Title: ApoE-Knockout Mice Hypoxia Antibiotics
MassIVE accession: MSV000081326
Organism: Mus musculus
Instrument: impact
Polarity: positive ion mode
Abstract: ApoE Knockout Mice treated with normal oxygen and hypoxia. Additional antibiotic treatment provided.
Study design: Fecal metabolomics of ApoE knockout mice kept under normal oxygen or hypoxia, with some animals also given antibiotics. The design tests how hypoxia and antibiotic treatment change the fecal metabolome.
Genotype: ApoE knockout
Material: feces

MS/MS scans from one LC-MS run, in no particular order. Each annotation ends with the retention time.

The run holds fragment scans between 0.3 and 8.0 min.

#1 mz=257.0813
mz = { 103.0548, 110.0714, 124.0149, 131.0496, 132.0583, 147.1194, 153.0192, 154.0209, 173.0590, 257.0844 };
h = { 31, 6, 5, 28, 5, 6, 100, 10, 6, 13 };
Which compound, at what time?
Formula C15H12O4, ion [M+H]+. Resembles Pinocembrin (O=C1CC(c2ccccc2)Oc2cc(O)cc(O)c21) but not peak for peak; possibly an isomer. Compound class: Phenylpropanoids and polyketides > Flavonoids. Eluted at 2.8 min.
Peak assignments: 103.0548 = C8H7+; 131.0496 = C9H7O+; 153.0192 = C7H5O4+; 173.0590 = C11H9O2+ loss of C4H4O2

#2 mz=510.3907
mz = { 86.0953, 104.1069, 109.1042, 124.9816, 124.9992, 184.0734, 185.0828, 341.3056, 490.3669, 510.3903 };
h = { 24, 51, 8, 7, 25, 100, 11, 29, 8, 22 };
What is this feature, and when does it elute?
C26H56NO6P, [M+H]+: LPC O-18:0 or an isomer (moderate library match). Eluted at 4.6 min.
Peak assignments: 86.0953 = C5H12N+; 104.1069 = C5H14NO+; 124.9992 = C2H6O4P+; 184.0734 = C5H15NO4P+; 510.3903 = precursor

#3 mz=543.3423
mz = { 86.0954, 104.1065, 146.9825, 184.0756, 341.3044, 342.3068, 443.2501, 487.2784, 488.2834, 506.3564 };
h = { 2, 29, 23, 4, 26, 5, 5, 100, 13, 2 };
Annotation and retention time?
Ion formula C27H53NaO7P+; adduct and structure open. This ion alone may not settle the call. (p = 0.91). Eluted at 4.4 min.
Peak assignments: 146.9825 = C2H5NaO4P+; 341.3044 = C21H41O3+; 443.2501 = C21H41NaO6P+; 487.2784 = C23H45NaO7P+ loss of C4H8

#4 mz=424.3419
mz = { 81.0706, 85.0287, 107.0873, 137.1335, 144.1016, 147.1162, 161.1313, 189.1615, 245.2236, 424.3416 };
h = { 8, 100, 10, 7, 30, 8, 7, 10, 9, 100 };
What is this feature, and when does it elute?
[M]+ of CAR 18:2, C25H46NO4. (p = 0.91). Eluted at 3.8 min.
Peak assignments: 81.0706 = C6H9+; 85.0287 = C4H5O2+; 137.1335 = C10H17+; 144.1016 = C7H14NO2+; 147.1162 = C11H15+; 161.1313 = C12H17+; 424.3416 = precursor

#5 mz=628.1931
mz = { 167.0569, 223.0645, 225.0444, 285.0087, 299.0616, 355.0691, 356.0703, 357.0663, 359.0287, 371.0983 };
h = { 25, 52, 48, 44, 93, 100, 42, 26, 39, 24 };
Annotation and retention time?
Precursor ion composition C27H34NO16+; no structure assigned. Eluted at 6.6 min.
Peak assignments: 285.0087 = C7H9O12+; 299.0616 = C9H15O11+; 357.0663 = C11H17O13+; 371.0983 = C16H19O10+

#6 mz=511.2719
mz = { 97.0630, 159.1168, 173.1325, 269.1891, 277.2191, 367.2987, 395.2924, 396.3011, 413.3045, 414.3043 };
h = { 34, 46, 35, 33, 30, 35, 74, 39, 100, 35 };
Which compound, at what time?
Ion formula C27H43O7S+; adduct and structure open. (p = 0.95). Eluted at 2.9 min.
Peak assignments: 159.1168 = C12H15+; 173.1325 = C13H17+; 269.1891 = C19H25O+; 367.2987 = C26H39O+; 413.3045 = C27H41O3+ loss of H2O4S

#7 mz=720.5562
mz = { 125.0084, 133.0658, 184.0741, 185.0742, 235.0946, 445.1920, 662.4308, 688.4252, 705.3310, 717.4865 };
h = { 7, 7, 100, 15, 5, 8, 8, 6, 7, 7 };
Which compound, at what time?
Ion formula C39H79NO8P+; adduct and structure open. Class: Glycerophospholipids. (p = 0.99). Eluted at 6.3 min.
Peak assignments: 133.0658 = C9H9O+; 235.0946 = C13H15O4+

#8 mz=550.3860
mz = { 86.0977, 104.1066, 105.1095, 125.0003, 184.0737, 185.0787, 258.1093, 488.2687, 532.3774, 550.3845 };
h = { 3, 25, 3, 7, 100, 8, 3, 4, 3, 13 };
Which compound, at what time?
[M+H]+ of LPC 20:1, C28H56NO7P. (p = 0.99). Eluted at 4.5 min.
Peak assignments: 104.1066 = C5H14NO+; 125.0003 = C2H6O4P+; 184.0737 = C5H15NO4P+; 550.3845 = precursor

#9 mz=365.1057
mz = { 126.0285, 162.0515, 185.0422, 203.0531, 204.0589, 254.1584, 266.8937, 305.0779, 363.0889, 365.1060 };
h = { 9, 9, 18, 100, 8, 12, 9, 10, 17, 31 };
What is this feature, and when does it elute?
Ion formula C12H22NaO11+; adduct and structure open. Class: Organooxygen compounds. (p = 0.92). Eluted at 0.3 min.
Peak assignments: 185.0422 = C6H10NaO5+; 203.0531 = C6H12NaO6+; 365.1060 = precursor

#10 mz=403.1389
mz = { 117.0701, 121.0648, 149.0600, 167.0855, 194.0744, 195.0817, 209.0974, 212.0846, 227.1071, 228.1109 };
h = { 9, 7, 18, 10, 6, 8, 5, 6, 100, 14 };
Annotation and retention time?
Likely formula C21H22O8 ([M+H]+, ion C21H23O8+). (p = 0.96). Eluted at 2.4 min.
Peak assignments: 117.0701 = C9H9+; 121.0648 = C8H9O+; 149.0600 = C9H9O2+; 167.0855 = C13H11+; 195.0817 = C14H11O+; 209.0974 = C15H13O+; 227.1071 = C15H15O2+
Ranked candidates for C21H22O8 [M+H]+: 0.15 COc1cc(C=Cc2ccccc2)cc(OC2OC(C(=O)O)C(O)C(O)C2O)c1 (in silico); 0.85 something else

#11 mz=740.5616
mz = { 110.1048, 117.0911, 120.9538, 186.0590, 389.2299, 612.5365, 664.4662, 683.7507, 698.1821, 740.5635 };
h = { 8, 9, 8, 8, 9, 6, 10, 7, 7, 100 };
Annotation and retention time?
ether phosphatidylcholine; PC O-34:4; C42H78NO7P; [M+H]+. Sum composition; the individual chains are not resolved. Eluted at 7.6 min.
Peak assignments: 117.0911 = C6H13O2+; 612.5365 = C40H70NO3+; 740.5635 = precursor

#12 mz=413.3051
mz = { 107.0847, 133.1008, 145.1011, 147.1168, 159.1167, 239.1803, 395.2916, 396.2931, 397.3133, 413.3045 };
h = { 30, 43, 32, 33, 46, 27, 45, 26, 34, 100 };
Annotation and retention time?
Ion formula C27H41O3+; adduct and structure open. Class: Steroids and steroid derivatives. (p = 0.94). Eluted at 2.6 min.
Peak assignments: 107.0847 = C8H11+; 133.1008 = C10H13+; 145.1011 = C11H13+; 147.1168 = C11H15+; 159.1167 = C12H15+; 239.1803 = C18H23+; 395.2916 = C27H39O2+ loss of H2O; 413.3045 = precursor

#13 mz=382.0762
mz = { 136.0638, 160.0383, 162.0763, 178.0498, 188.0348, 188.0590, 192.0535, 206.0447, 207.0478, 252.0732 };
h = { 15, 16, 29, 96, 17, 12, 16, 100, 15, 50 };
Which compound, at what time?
Likely formula C16H15NO10 ([M+H]+, ion C16H16NO10+). (p = 0.96). Eluted at 1.0 min.
Peak assignments: 160.0383 = C9H6NO2+; 178.0498 = C9H8NO3+; 188.0348 = C10H6NO3+; 206.0447 = C10H8NO4+

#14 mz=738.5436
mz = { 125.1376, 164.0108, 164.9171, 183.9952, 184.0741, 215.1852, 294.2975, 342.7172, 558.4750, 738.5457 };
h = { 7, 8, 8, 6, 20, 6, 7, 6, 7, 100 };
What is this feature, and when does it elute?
Lipid: PC O-34:5 (C42H76NO7P, [M+H]+). Eluted at 7.3 min.
Peak assignments: 164.0108 = C4H7NO4P+; 184.0741 = C5H15NO4P+; 738.5457 = precursor
